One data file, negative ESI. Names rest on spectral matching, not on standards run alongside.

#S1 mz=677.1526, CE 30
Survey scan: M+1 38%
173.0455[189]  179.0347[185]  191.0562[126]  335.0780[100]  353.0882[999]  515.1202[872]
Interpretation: Neutral formula C34H30O15 ([M-H]-); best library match 3,4,5-tricaffeoylquinic acid, SMILES O=C(C=Cc1ccc(O)c(O)c1)OC1CC(O)(C(=O)O)CC(OC(=O)C=Cc2ccc(O)c(O)c2)C1OC(=O)C=Cc1ccc(O)c(O)c1. (Organic oxygen compounds > Organooxygen compounds). RT = 4.0 min.
Peaks:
  515.1202: C25H23O12-
  353.0882: C16H17O9-
  335.0780: C16H15O8-
  191.0562: C7H11O6- quinate
  179.0347: C9H7O4- caffeate
  173.0455: C7H9O5-

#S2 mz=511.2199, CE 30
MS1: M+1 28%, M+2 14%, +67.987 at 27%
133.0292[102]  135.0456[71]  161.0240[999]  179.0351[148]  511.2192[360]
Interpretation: C25H35O11-; most likely C25H36O11 as [M-H]-. No structure assigned. (p = 0.99). RT = 4.0 min.
Peaks:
  511.2192: C25H35O11- (precursor)
  179.0351: C9H7O4-
  161.0240: C9H5O3-
  135.0456: C8H7O2-
  133.0292: C8H5O2-

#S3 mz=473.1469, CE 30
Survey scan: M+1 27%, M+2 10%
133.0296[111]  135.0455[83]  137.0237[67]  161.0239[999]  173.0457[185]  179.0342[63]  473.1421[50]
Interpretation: C24H25O10-; most likely C24H26O10 as [M-H]-. No structure assigned. (p = 0.99). RT = 4.1 min.
Peaks:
  473.1421: C24H25O10- (precursor)
  179.0342: C9H7O4-
  173.0457: C7H9O5-
  161.0239: C9H5O3-
  137.0237: C7H5O3-
  135.0455: C8H7O2-
  133.0296: C8H5O2-

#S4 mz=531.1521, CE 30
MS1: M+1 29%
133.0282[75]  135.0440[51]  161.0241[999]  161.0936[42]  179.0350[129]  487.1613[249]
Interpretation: C26H27O12-; most likely C26H28O12 as [M-H]-. No structure assigned. Likely class: Cinnamic acids and derivatives. (p = 0.99). RT = 4.1 min.
Peaks:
  487.1613: C25H27O10-
  179.0350: C9H7O4-
  161.0241: C9H5O3-

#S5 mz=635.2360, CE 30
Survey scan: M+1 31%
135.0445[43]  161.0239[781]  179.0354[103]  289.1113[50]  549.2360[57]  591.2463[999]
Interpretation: C31H39O14-; most likely C31H40O14 as [M-H]-. No structure assigned. (p = 0.97). RT = 4.1 min.
Peaks:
  591.2463: C30H39O12-
  549.2360: C28H37O11-
  179.0354: C9H7O4-
  161.0239: C9H5O3-
  135.0445: C8H7O2-

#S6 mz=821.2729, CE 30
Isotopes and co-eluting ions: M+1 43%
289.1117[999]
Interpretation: Unassigned. RT = 4.1 min

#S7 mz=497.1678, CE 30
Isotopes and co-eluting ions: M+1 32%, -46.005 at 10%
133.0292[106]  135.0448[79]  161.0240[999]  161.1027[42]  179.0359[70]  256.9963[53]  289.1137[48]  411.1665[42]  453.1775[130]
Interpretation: The ion is C23H29O12-. (p = 0.98). RT = 4.1 min.
Peaks:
  453.1775: C22H29O10-
  411.1665: C20H27O9-
  289.1137: C9H21O10-
  161.0240: C9H5O3-
  135.0448: C8H7O2-
  133.0292: C8H5O2-

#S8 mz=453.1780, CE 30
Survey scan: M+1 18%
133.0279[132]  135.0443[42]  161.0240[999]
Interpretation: C22H29O10-; most likely C22H30O10 as [M-H]-. No structure assigned. (p = 0.94). RT = 4.2 min.
Peaks:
  161.0240: C9H5O3-
  135.0443: C8H7O2-

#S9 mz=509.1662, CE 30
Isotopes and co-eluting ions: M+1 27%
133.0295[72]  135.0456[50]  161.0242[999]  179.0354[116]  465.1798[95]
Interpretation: C24H29O12-; most likely C24H30O12 as [M-H]-. No structure assigned. (p = 0.99). RT = 4.2 min.
Peaks:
  179.0354: C9H7O4-
  161.0242: C9H5O3-
  135.0456: C8H7O2-
  133.0295: C8H5O2-

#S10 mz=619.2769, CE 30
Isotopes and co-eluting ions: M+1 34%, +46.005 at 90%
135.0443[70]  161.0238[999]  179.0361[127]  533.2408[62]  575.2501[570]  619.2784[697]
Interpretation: C32H43O12-; most likely C32H44O12 as [M-H]-. No structure assigned. (p = 0.95). RT = 4.2 min.
Peaks:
  619.2784: C32H43O12- (precursor)
  575.2501: C30H39O11-
  533.2408: C28H37O10-
  161.0238: C9H5O3-
  135.0443: C8H7O2-

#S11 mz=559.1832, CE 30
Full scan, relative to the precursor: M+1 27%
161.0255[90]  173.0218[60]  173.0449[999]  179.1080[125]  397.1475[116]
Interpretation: C28H31O12-; most likely C28H32O12 as [M-H]-. No structure assigned. Likely class: Organooxygen compounds. (p = 0.98). RT = 4.2 min.
Peaks:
  179.1080: C11H15O2-
  173.0449: C7H9O5-

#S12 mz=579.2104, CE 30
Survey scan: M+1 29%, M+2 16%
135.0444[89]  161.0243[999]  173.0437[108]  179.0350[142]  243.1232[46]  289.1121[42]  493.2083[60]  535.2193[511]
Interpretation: C28H35O13-; most likely C28H36O13 as [M-H]-. No structure assigned. (p = 0.96). RT = 4.2 min.
Peaks:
  535.2193: C27H35O11-
  493.2083: C25H33O10-
  243.1232: C12H19O5-
  179.0350: C9H7O4-
  161.0243: C9H5O3-
  135.0444: C8H7O2-

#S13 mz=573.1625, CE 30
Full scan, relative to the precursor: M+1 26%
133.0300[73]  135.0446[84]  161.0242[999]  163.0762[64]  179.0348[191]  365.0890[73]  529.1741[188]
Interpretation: C28H29O13-; most likely C28H30O13 as [M-H]-. No structure assigned. Likely class: Organooxygen compounds. (p = 0.99). RT = 4.3 min.
Peaks:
  365.0890: C17H17O9-
  179.0348: C9H7O4-
  163.0762: C10H11O2-
  161.0242: C9H5O3-
  135.0446: C8H7O2-
  133.0300: C8H5O2-

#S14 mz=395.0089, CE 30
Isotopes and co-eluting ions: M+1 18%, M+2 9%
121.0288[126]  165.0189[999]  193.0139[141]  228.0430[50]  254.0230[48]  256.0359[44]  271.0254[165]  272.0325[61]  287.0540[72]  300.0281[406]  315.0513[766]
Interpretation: C16H11O10S-; most likely C16H12O10S as [M-H]-. No structure assigned. Likely class: Flavonoids. (p = 0.99). RT = 4.3 min.
Peaks:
  315.0513: C16H11O7-
  300.0281: C15H8O7-•
  193.0139: C9H5O5-
  165.0189: C8H5O4-
  121.0288: C7H5O2-
Structure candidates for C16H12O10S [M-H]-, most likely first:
  0.07 Rhamnetin 3-O-sulfate, COc1cc(O)c2c(=O)c(OS(=O)(=O)O)c(-c3ccc(O)c(O)c3)oc2c1
  0.07 COc1cc(O)c2c(=O)c(O)c(-c3ccc(O)c(OS(=O)(=O)O)c3)oc2c1 (in silico)
  0.86 other

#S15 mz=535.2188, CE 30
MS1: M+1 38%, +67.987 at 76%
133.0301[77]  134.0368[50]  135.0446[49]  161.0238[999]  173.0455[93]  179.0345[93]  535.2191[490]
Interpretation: C27H35O11-; most likely C27H36O11 as [M-H]-. No structure assigned. (p = 0.98). RT = 4.3 min.
Peaks:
  535.2191: C27H35O11- (precursor)
  179.0345: C9H7O4-
  173.0455: C7H9O5-
  161.0238: C9H5O3-
  135.0446: C8H7O2-
  133.0301: C8H5O2-

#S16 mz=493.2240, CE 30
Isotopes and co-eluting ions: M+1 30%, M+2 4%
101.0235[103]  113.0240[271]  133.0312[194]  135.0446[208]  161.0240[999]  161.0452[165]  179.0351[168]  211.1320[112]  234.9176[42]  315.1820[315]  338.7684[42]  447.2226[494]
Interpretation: No confident match or formula. RT = 4.3 min

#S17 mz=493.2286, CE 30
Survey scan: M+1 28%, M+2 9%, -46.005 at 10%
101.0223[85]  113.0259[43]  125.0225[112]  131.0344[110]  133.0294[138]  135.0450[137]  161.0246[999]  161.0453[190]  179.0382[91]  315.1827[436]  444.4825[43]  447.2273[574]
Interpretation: Not annotated. RT = 4.3 min

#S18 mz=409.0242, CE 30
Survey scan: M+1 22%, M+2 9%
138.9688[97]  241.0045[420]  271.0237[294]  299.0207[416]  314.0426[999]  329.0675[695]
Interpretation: C17H13O10S-; most likely C17H14O10S as [M-H]-. No structure assigned. Likely class: Flavonoids. (p = 0.96). RT = 4.3 min.
Peaks:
  329.0675: C17H13O7-
  314.0426: C16H10O7-•

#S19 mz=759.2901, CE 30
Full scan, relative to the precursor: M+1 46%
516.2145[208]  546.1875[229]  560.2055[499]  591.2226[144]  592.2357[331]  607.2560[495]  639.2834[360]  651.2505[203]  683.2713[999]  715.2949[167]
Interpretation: Formula only (level 4): C37H43F3N4O10, [M-H]-. RT = 4.3 min.
Peaks:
  715.2949: C36H42F3N4O8-

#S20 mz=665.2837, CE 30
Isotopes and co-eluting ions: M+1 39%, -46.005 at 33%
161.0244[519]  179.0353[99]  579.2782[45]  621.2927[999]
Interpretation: The ion is C33H45O14-. Likely class: Prenol lipids. (p = 0.99). RT = 4.3 min.
Peaks:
  621.2927: C32H45O12-
  579.2782: C30H43O11-
  179.0353: C9H7O4-
  161.0244: C9H5O3-

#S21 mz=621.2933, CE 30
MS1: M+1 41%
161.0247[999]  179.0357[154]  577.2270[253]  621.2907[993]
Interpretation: C32H45O12-; most likely C32H46O12 as [M-H]-. No structure assigned. Likely class: Prenol lipids. (p = 0.95). RT = 4.4 min.
Peaks:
  621.2907: C32H45O12- (precursor)
  577.2270: C29H37O12-
  179.0357: C9H7O4-
  161.0247: C9H5O3-

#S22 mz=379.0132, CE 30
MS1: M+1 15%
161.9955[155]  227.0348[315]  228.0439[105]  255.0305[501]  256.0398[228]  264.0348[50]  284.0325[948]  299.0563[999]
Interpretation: C16H11O9S-; most likely C16H12O9S as [M-H]-. No structure assigned. Likely class: Flavonoids. (p = 0.99). RT = 4.4 min.
Peaks:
  299.0563: C16H11O6-
  284.0325: C15H8O6-•
  227.0348: C13H7O4-
Structure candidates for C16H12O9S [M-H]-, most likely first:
  0.13 COc1c(-c2ccc(O)cc2)oc2cc(OS(=O)(=O)O)cc(O)c2c1=O (in silico)
  0.87 other

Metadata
Sample origin: Ipomoea batatas
MS platform: Shimadzu LCMS-9030
Preparation in this study: Leaves ground in liquid nitrogen, extracted with 80% ice-cold methanol, sonicated, centrifuged, filtered (0.22 µm). Reversed-phase C18 UHPLC, Shimadzu LCMS-9030 qTOF, negative mode.
Study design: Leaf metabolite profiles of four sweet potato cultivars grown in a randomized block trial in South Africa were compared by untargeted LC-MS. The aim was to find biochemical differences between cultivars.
Material: leaves
Extract: 80% methanol
Method: reversed-phase C18, negative mode, Shimadzu LCMS-9030 qTOF
Strain: Blesbok
Data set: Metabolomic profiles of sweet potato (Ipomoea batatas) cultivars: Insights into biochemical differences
